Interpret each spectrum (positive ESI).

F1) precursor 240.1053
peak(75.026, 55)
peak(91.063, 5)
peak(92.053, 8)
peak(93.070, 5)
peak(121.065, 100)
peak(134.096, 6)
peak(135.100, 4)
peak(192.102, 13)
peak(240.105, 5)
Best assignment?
C12H18NO2S+; most likely C12H17NO2S as [M+H]+. No structure assigned. Likely class: Phenols. Observed at 4.5 min.
Assigned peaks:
- 240.105: C12H18NO2S+ (precursor)
- 192.102: C11H14NO2+ (loss of CH4S)
- 134.096: C9H12N+ (loss of C3H6O2S)
- 121.065: C8H9O+ (loss of C4H9NOS)
- 93.070: C7H9+ (loss of C5H9NO2S)
- 92.053: C3H10NS+ (loss of C9H8O2)
- 75.026: C3H7S+ (loss of C9H11NO2)

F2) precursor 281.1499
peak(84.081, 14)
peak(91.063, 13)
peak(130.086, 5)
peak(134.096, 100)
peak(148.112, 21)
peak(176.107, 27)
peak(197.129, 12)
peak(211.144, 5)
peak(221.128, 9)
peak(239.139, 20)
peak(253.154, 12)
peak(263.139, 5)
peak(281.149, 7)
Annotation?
C14H21N2O4+; most likely C14H20N2O4 as [M+H]+. No structure assigned. Likely class: Carboxylic acids and derivatives. Observed at 4.6 min.
Assigned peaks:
- 281.149: C14H21N2O4+ (precursor)
- 263.139: C14H19N2O3+ (loss of H2O)
- 253.154: C13H21N2O3+ (loss of CO)
- 239.139: C12H19N2O3+ (loss of C2H2O)
- 221.128: C12H17N2O2+ (loss of C2H4O2)
- 211.144: C11H19N2O2+ (loss of C3H2O2)
- 197.129: C10H17N2O2+ (loss of C4H4O2)
- 176.107: C11H14NO+ (loss of C3H7NO3)
- 148.112: C10H14N+ (loss of C4H7NO4)
- 134.096: C9H12N+ (loss of C5H9NO4)
- 130.086: C6H12NO2+ (loss of C8H9NO2)
- 84.081: C5H10N+ (loss of C9H11NO4)
Candidates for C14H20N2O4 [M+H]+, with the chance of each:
- CC(=O)NC(CCCCn1c(C)ccc1C=O)C(=O)O (in silico) 0.14
- CC(=O)NC1C=CC(CCC(NC(C)=O)C(=O)O)C=C1 0.09
- CC(=O)NC(CCCCn1cccc1C(C)=O)C(=O)O (in silico) 0.04
- none of these 0.73

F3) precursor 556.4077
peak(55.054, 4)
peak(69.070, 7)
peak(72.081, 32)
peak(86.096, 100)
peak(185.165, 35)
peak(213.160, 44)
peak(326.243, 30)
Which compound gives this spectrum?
C28H54N5O6+; most likely C28H53N5O6 as [M+H]+. No structure assigned. Observed at 4.9 min.
Assigned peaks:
- 326.243: C17H32N3O3+
- 213.160: C11H21N2O2+
- 185.165: C10H21N2O+
- 86.096: C5H12N+
- 72.081: C4H10N+
- 69.070: C5H9+
- 55.054: C4H7+

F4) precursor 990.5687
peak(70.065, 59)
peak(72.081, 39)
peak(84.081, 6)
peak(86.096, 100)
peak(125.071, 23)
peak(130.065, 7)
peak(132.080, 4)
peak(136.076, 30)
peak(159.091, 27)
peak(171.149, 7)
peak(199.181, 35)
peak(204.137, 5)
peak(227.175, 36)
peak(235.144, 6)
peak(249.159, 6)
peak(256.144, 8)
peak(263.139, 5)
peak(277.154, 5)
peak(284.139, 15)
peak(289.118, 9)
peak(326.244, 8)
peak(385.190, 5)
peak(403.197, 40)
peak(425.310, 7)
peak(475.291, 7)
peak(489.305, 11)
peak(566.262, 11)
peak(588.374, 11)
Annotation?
C51H76N9O11+; most likely C51H75N9O11 as [M+H]+. No structure assigned. Likely class: Polypeptides. Observed at 4.9 min.
Assigned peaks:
- 385.190: C25H25N2O2+
- 326.244: C17H32N3O3+
- 289.118: C15H17N2O4+
- 284.139: C16H18N3O2+
- 277.154: C15H21N2O3+
- 263.139: C14H19N2O3+
- 256.144: C15H18N3O+
- 249.159: C14H21N2O2+
- 235.144: C13H19N2O2+
- 227.175: C12H23N2O2+
- 204.137: C13H18NO+
- 199.181: C11H23N2O+
- 171.149: C9H19N2O+
- 159.091: C10H11N2+
- 136.076: C8H10NO+
- 132.080: C9H10N+
- 130.065: C9H8N+
- 125.071: C6H9N2O+
- 86.096: C5H12N+
- 84.081: C5H10N+
- 72.081: C4H10N+
- 70.065: C4H8N+

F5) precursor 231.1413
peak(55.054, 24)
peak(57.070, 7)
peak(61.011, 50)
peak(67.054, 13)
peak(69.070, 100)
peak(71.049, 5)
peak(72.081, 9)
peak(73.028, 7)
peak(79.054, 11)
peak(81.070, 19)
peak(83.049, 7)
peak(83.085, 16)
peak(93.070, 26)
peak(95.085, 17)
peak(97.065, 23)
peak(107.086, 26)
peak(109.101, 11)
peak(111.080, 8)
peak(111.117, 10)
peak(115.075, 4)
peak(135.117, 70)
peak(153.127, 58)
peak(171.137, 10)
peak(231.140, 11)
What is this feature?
Composition C12H23O2S+; not identified further. Observed at 5.1 min.
Assigned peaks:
- 231.140: C12H23O2S+ (precursor)
- 171.137: C10H19O2+ (loss of C2H4S)
- 153.127: C10H17O+ (loss of C2H6OS)
- 135.117: C10H15+ (loss of C2H8O2S)
- 115.075: C6H11O2+ (loss of C6H12S)
- 111.117: C8H15+ (loss of C4H8O2S)
- 111.080: C7H11O+ (loss of C5H12OS)
- 109.101: C8H13+ (loss of C4H10O2S)
- 107.086: C8H11+ (loss of C4H12O2S)
- 97.065: C6H9O+ (loss of C6H14OS)
- 95.085: C7H11+ (loss of C5H12O2S)
- 93.070: C7H9+ (loss of C5H14O2S)
- 83.085: C6H11+ (loss of C6H12O2S)
- 83.049: C5H7O+ (loss of C7H16OS)
- 81.070: C6H9+ (loss of C6H14O2S)
- 79.054: C6H7+ (loss of C6H16O2S)
- 73.028: C3H5O2+ (loss of C9H18S)
- 71.049: C4H7O+ (loss of C8H16OS)
- 69.070: C5H9+ (loss of C7H14O2S)
- 67.054: C5H7+ (loss of C7H16O2S)
- 61.011: C2H5S+ (loss of C10H18O2)
- 57.070: C4H9+ (loss of C8H14O2S)
- 55.054: C4H7+ (loss of C8H16O2S)

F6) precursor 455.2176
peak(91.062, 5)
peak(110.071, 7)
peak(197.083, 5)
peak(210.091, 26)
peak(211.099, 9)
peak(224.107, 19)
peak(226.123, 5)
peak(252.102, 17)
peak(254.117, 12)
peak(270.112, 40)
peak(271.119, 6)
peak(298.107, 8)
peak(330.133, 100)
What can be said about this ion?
Composition C25H31N2O6+; not identified further. Observed at 5.2 min.
Assigned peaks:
- 330.133: C18H20NO5+ (loss of C7H11NO)
- 298.107: C17H16NO4+ (loss of C8H15NO2)
- 270.112: C16H16NO3+ (loss of C9H15NO3)
- 254.117: C16H16NO2+
- 252.102: C16H14NO2+
- 226.123: C15H16NO+
- 224.107: C15H14NO+
- 210.091: C14H12NO+

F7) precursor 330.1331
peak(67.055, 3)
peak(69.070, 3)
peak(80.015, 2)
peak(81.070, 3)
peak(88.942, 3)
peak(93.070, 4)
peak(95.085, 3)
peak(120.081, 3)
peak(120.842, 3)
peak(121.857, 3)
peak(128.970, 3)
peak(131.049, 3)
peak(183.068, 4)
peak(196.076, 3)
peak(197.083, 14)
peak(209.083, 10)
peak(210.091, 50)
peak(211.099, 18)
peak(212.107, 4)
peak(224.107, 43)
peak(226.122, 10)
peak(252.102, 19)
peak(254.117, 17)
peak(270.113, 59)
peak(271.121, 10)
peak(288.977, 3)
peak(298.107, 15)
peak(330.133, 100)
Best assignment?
Composition C18H20NO5+; not identified further. Observed at 5.3 min.
Assigned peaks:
- 330.133: C18H20NO5+ (precursor)
- 298.107: C17H16NO4+ (loss of CH4O)
- 271.121: C16H17NO3+•
- 270.113: C16H16NO3+ (loss of C2H4O2)
- 254.117: C16H16NO2+ (loss of C2H4O3)
- 252.102: C16H14NO2+ (loss of C2H6O3)
- 226.122: C15H16NO+ (loss of C3H4O4)
- 224.107: C15H14NO+ (loss of C3H6O4)
- 212.107: C14H14NO+ (loss of C4H6O4)
- 211.099: C14H13NO+•
- 210.091: C14H12NO+ (loss of C4H8O4)
- 209.083: C14H11NO+•
- 197.083: C13H11NO+•
- 196.076: C13H10NO+ (loss of C5H10O4)
- 131.049: C9H7O+ (loss of C9H13NO4)
- 120.081: C8H10N+
- 95.085: C7H11+
- 93.070: C7H9+
- 81.070: C6H9+
- 69.070: C5H9+
- 67.055: C5H7+

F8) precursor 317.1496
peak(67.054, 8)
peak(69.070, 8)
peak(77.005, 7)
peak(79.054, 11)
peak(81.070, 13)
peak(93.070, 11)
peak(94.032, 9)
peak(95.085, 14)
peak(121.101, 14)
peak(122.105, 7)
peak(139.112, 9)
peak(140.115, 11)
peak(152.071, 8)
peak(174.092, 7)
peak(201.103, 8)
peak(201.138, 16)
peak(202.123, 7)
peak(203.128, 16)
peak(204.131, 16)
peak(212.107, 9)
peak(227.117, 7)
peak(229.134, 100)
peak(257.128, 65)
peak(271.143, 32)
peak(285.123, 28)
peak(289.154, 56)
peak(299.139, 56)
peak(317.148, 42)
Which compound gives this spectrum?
C17H21N2O4+; most likely C17H20N2O4 as [M+H]+. No structure assigned. Observed at 5.4 min.
Assigned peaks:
- 317.148: C17H21N2O4+ (precursor)
- 299.139: C17H19N2O3+ (loss of H2O)
- 289.154: C16H21N2O3+ (loss of CO)
- 285.123: C16H17N2O3+ (loss of CH4O)
- 271.143: C16H19N2O2+ (loss of CH2O2)
- 257.128: C15H17N2O2+ (loss of C2H4O2)
- 229.134: C14H17N2O+ (loss of C3H4O3)
- 227.117: C14H15N2O+ (loss of C3H6O3)
- 212.107: C14H14NO+ (loss of C3H7NO3)
- 202.123: C13H16NO+ (loss of C4H5NO3)
- 201.138: C13H17N2+ (loss of C4H4O4)
- 201.103: C12H13N2O+ (loss of C5H8O3)
- 174.092: C11H12NO+ (loss of C6H9NO3)
- 152.071: C8H10NO2+ (loss of C9H11NO2)
- 139.112: C9H15O+ (loss of C8H6N2O3)
- 121.101: C9H13+ (loss of C8H8N2O4)
- 95.085: C7H11+
- 93.070: C7H9+
- 81.070: C6H9+
- 79.054: C6H7+
- 69.070: C5H9+
- 67.054: C5H7+
Candidates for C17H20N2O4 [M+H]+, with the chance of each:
- CCC1=C(C)C(=O)NC1=Cc1[nH]c(C=O)c(CCC(=O)O)c1C (in silico) 0.11
- CCC1=C(C)C(=Cc2[nH]c(C=O)c(CCC(=O)O)c2C)NC1=O (in silico) 0.05
- none of these 0.84

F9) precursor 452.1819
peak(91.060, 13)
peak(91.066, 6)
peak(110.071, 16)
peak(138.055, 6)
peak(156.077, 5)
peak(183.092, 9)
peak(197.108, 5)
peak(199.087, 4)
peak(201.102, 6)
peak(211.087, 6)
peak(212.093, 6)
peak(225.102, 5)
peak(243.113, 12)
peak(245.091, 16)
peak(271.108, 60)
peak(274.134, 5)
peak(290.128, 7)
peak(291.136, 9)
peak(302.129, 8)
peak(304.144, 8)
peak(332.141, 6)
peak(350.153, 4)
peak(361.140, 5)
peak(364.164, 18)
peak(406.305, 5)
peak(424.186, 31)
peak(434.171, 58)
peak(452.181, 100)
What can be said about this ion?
Composition C24H26N3O6+; not identified further. Observed at 5.5 min.
Assigned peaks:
- 452.181: C24H26N3O6+ (precursor)
- 434.171: C24H24N3O5+ (loss of H2O)
- 424.186: C23H26N3O5+ (loss of CO)
- 364.164: C21H22N3O3+ (loss of C3H4O3)
- 361.140: C18H21N2O6+ (loss of C6H5N)
- 332.141: C22H20O3+•
- 304.144: C19H18N3O+ (loss of C5H8O5)
- 302.129: C19H16N3O+ (loss of C5H10O5)
- 291.136: C18H17N3O+•
- 290.128: C18H16N3O+ (loss of C6H10O5)
- 274.134: C18H16N3+ (loss of C6H10O6)
- 271.108: C15H15N2O3+ (loss of C9H11NO3)
- 243.113: C14H15N2O2+
- 225.102: C14H13N2O+
- 211.087: C13H11N2O+
- 201.102: C12H13N2O+
- 199.087: C12H11N2O+
- 197.108: C13H13N2+
- 183.092: C12H11N2+
- 156.077: C6H10N3O2+
- 138.055: C7H8NO2+
- 110.071: C5H8N3+

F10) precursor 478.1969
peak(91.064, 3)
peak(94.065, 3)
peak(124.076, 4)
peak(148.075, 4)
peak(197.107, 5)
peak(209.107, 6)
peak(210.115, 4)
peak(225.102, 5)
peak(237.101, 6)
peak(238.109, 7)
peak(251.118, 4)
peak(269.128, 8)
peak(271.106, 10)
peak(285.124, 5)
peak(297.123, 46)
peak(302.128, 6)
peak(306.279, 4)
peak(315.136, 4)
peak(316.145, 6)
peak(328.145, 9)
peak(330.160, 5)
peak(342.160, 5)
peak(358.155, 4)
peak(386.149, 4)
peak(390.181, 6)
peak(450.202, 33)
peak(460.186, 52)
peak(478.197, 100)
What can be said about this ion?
Composition C26H28N3O6+; not identified further. Observed at 6.0 min.
Assigned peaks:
- 478.197: C26H28N3O6+ (precursor)
- 460.186: C26H26N3O5+ (loss of H2O)
- 450.202: C25H28N3O5+ (loss of CO)
- 390.181: C23H24N3O3+ (loss of C3H4O3)
- 386.149: C23H20N3O3+ (loss of C3H8O3)
- 358.155: C22H20N3O2+ (loss of C4H8O4)
- 342.160: C22H20N3O+ (loss of C4H8O5)
- 330.160: C21H20N3O+ (loss of C5H8O5)
- 328.145: C21H18N3O+ (loss of C5H10O5)
- 316.145: C20H18N3O+ (loss of C6H10O5)
- 302.128: C19H16N3O+ (loss of C7H12O5)
- 297.123: C17H17N2O3+ (loss of C9H11NO3)
- 285.124: C16H17N2O3+ (loss of C10H11NO3)
- 271.106: C12H17NO6+•
- 269.128: C16H17N2O2+
- 251.118: C16H15N2O+
- 238.109: C15H14N2O+•
- 237.101: C15H13N2O+
- 225.102: C14H13N2O+
- 209.107: C14H13N2+
- 197.107: C13H13N2+
- 148.075: C9H10NO+
- 124.076: C7H10NO+
- 94.065: C6H8N+

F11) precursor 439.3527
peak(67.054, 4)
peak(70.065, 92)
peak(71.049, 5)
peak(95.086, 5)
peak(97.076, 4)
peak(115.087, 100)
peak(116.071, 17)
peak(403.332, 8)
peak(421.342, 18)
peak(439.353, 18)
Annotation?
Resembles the [M+H]+ spectrum of FA 16:1 amide of ornithine (m/z 369.3112); the precursor differs by +C4H6O. Ion C25H47N2O4+, neutral C25H46N2O4. Observed at 6.6 min.
Assigned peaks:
- 439.353: C25H47N2O4+ (precursor)
- 421.342: C25H45N2O3+ (loss of H2O)
- 403.332: C25H43N2O2+ (loss of 2 H2O)
- 116.071: C5H10NO2+
- 115.087: C5H11N2O+
- 97.076: C5H9N2+
- 95.086: C7H11+
- 71.049: C4H7O+
- 70.065: C4H8N+
- 67.054: C5H7+

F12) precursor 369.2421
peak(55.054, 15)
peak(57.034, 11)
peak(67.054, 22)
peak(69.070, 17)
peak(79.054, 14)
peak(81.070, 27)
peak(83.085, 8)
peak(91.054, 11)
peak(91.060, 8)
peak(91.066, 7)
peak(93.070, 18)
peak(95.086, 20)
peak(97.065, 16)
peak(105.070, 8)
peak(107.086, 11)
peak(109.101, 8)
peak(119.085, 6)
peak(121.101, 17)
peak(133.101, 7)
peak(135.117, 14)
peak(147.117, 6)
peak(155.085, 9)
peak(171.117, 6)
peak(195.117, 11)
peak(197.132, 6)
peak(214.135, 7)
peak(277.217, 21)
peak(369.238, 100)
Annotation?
Unassigned. Observed at 6.9 min.

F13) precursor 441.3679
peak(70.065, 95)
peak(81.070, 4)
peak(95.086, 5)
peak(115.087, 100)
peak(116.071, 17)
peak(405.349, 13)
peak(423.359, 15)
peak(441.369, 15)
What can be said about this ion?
Level 3: related to FA 17:1 amide of ornithine, with +C3H6O (+58.0419 Da). That gives C25H48N2O4 ([M+H]+). The link is tentative. Observed at 6.9 min.
Assigned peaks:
- 441.369: C25H49N2O4+ (precursor)
- 423.359: C25H47N2O3+ (loss of H2O)
- 405.349: C25H45N2O2+ (loss of 2 H2O)
- 116.071: C5H10NO2+
- 115.087: C5H11N2O+
- 95.086: C7H11+
- 81.070: C6H9+
- 70.065: C4H8N+

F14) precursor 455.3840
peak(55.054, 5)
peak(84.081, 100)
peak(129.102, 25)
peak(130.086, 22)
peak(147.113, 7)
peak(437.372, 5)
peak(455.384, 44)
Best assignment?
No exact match. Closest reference: FA 17:1 amide of lysine ([M+H]+ 397.3425), shifted by +58.0419 (+C3H6O). Likely C26H50N2O4, observed as [M+H]+. Observed at 7.0 min.
Assigned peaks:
- 455.384: C26H51N2O4+ (precursor)
- 437.372: C26H49N2O3+ (loss of H2O)
- 147.113: C6H15N2O2+
- 130.086: C6H12NO2+
- 129.102: C6H13N2O+
- 84.081: C5H10N+
- 55.054: C4H7+

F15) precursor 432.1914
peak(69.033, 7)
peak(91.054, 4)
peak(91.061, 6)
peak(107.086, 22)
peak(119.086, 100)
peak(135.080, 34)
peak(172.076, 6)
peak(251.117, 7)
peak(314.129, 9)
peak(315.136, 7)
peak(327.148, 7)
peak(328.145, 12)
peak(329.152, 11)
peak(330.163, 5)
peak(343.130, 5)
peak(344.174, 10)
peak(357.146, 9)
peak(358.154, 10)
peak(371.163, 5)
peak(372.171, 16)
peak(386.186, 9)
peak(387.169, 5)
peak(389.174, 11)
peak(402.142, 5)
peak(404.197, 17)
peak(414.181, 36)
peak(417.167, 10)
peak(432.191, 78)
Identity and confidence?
Composition C25H26N3O4+; not identified further. Observed at 7.2 min.
Assigned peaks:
- 432.191: C25H26N3O4+ (precursor)
- 417.167: C24H23N3O4+•
- 414.181: C25H24N3O3+ (loss of H2O)
- 404.197: C24H26N3O3+ (loss of CO)
- 387.169: C24H23N2O3+ (loss of CH3NO)
- 386.186: C24H24N3O2+ (loss of CH2O2)
- 372.171: C23H22N3O2+ (loss of C2H4O2)
- 358.154: C22H20N3O2+ (loss of C3H6O2)
- 329.152: C21H19N3O+•
- 328.145: C21H18N3O+ (loss of C4H8O3)
- 314.129: C20H16N3O+ (loss of C5H10O3)
- 251.117: C16H15N2O+ (loss of C9H11NO3)
- 172.076: C11H10NO+
- 135.080: C9H11O+
- 119.086: C9H11+
- 107.086: C8H11+
- 91.054: C7H7+
- 69.033: C4H5O+

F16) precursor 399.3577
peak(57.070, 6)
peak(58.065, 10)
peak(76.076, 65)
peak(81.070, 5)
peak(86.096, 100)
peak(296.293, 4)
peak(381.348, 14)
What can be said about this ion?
C23H47N2O3+; most likely C23H46N2O3 as [M+H]+. No structure assigned. Likely class: Carboxylic acids and derivatives. Observed at 8.1 min.
Assigned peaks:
- 381.348: C23H45N2O2+ (loss of H2O)
- 86.096: C5H12N+
- 81.070: C6H9+
- 76.076: C3H10NO+
- 58.065: C3H8N+
- 57.070: C4H9+

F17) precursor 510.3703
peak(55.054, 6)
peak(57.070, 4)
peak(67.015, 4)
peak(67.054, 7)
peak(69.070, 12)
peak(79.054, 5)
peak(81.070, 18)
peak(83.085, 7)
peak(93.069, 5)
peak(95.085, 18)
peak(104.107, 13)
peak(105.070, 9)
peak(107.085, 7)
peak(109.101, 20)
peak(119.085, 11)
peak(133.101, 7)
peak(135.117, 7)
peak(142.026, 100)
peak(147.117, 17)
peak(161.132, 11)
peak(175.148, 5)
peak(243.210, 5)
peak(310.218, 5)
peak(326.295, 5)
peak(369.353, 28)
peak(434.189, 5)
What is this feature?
[M+H]+ of C29H52NO4P; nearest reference CC(C)CCCC(C)C1CCC2C3CC=C4CC(OP(=O)(O)OCCN)CCC4(C)C3CCC12C, or a close isomer. Observed at 8.7 min.
Assigned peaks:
- 369.353: C27H45+ (loss of C2H8NO4P)
- 243.210: C18H27+
- 175.148: C13H19+
- 161.132: C12H17+
- 147.117: C11H15+
- 142.026: C2H9NO4P+
- 135.117: C10H15+
- 133.101: C10H13+
- 119.085: C9H11+
- 109.101: C8H13+
- 107.085: C8H11+
- 105.070: C8H9+
- 95.085: C7H11+
- 93.069: C7H9+
- 83.085: C6H11+
- 81.070: C6H9+
- 79.054: C6H7+
- 69.070: C5H9+
- 67.054: C5H7+

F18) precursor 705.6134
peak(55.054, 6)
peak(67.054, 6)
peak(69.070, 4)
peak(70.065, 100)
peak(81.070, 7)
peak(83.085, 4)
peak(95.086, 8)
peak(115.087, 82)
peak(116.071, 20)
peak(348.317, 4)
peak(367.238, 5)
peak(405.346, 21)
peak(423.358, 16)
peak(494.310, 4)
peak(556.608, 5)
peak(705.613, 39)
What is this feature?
C43H81N2O5+; most likely C43H80N2O5 as [M+H]+. No structure assigned. Observed at 8.8 min.
Assigned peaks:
- 705.613: C43H81N2O5+ (precursor)
- 423.358: C25H47N2O3+
- 405.346: C25H45N2O2+
- 116.071: C5H10NO2+
- 115.087: C5H11N2O+
- 95.086: C7H11+
- 83.085: C6H11+
- 81.070: C6H9+
- 70.065: C4H8N+
- 69.070: C5H9+
- 67.054: C5H7+
- 55.054: C4H7+
Candidates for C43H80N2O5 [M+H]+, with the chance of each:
- CCCCCCCCC=CCCCCCCCC(=O)OC(CCCCCCCC=CCCCCCCCC)CC(=O)NC(CCCN)C(=O)O (in silico) 0.16
- none of these 0.84

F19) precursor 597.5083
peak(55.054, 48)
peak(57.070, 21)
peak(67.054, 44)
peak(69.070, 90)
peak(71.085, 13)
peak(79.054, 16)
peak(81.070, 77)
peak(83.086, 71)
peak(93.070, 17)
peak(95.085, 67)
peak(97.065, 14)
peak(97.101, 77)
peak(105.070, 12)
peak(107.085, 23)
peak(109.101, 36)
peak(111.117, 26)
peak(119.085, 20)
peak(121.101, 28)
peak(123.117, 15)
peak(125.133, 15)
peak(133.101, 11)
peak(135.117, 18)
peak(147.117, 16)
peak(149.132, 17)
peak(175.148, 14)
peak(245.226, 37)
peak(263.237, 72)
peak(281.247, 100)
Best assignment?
Composition C36H69O6+; not identified further. Likely class: Fatty Acyls. Observed at 8.9 min.
Assigned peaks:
- 281.247: C18H33O2+
- 263.237: C18H31O+
- 245.226: C18H29+
- 175.148: C13H19+
- 149.132: C11H17+
- 147.117: C11H15+
- 135.117: C10H15+
- 133.101: C10H13+
- 125.133: C9H17+
- 123.117: C9H15+
- 121.101: C9H13+
- 119.085: C9H11+
- 111.117: C8H15+
- 109.101: C8H13+
- 107.085: C8H11+
- 105.070: C8H9+
- 97.101: C7H13+
- 97.065: C6H9O+
- 95.085: C7H11+
- 93.070: C7H9+
- 83.086: C6H11+
- 81.070: C6H9+
- 79.054: C6H7+
- 71.085: C5H11+
- 69.070: C5H9+
- 67.054: C5H7+
- 57.070: C4H9+
- 55.054: C4H7+

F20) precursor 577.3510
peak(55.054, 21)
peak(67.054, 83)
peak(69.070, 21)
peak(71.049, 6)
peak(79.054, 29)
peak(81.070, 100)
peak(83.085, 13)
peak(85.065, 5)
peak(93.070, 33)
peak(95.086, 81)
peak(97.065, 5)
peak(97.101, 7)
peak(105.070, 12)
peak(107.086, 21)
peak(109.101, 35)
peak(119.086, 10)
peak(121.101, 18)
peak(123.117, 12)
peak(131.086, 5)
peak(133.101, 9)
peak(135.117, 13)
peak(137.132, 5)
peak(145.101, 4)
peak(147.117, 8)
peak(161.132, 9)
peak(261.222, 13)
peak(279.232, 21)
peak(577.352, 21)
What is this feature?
Composition C34H50NaO6+; not identified further. This ion alone may not settle the call. Observed at 9.0 min.
Assigned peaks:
- 577.352: C34H50NaO6+ (precursor)
- 279.232: C18H31O2+
- 261.222: C18H29O+
- 161.132: C12H17+
- 147.117: C11H15+
- 145.101: C11H13+
- 137.132: C10H17+
- 135.117: C10H15+
- 133.101: C10H13+
- 131.086: C10H11+
- 123.117: C9H15+
- 121.101: C9H13+
- 119.086: C9H11+
- 109.101: C8H13+
- 107.086: C8H11+
- 105.070: C8H9+
- 97.101: C7H13+
- 97.065: C6H9O+
- 95.086: C7H11+
- 93.070: C7H9+
- 85.065: C5H9O+
- 83.085: C6H11+
- 81.070: C6H9+
- 79.054: C6H7+
- 71.049: C4H7O+
- 69.070: C5H9+
- 67.054: C5H7+
- 55.054: C4H7+

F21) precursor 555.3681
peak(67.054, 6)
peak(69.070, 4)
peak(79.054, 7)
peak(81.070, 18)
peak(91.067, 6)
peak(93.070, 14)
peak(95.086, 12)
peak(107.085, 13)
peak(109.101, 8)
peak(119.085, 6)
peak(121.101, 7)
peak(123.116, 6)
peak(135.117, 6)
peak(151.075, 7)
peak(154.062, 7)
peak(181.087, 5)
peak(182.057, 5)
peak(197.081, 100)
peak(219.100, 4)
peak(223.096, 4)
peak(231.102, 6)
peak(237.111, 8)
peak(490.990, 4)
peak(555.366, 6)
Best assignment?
Composition C34H51O6+; not identified further. Likely class: Prenol lipids. Observed at 9.0 min.
Assigned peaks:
- 555.366: C34H51O6+ (precursor)
- 237.111: C13H17O4+
- 231.102: C14H15O3+
- 223.096: C12H15O4+
- 197.081: C10H13O4+
- 181.087: C10H13O3+
- 151.075: C9H11O2+
- 135.117: C10H15+
- 123.116: C9H15+
- 121.101: C9H13+
- 119.085: C9H11+
- 109.101: C8H13+
- 107.085: C8H11+
- 95.086: C7H11+
- 93.070: C7H9+
- 81.070: C6H9+
- 79.054: C6H7+
- 69.070: C5H9+
- 67.054: C5H7+

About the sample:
Sample origin: Mus musculus
MS platform: Q Exactive
Preparation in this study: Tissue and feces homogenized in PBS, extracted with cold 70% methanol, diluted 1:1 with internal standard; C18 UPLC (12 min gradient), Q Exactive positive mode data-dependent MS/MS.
Genotype: heterozygous Baat knockout
Material: feces
Extract: 70% methanol
Title: BAAT knockout mouse metabolome
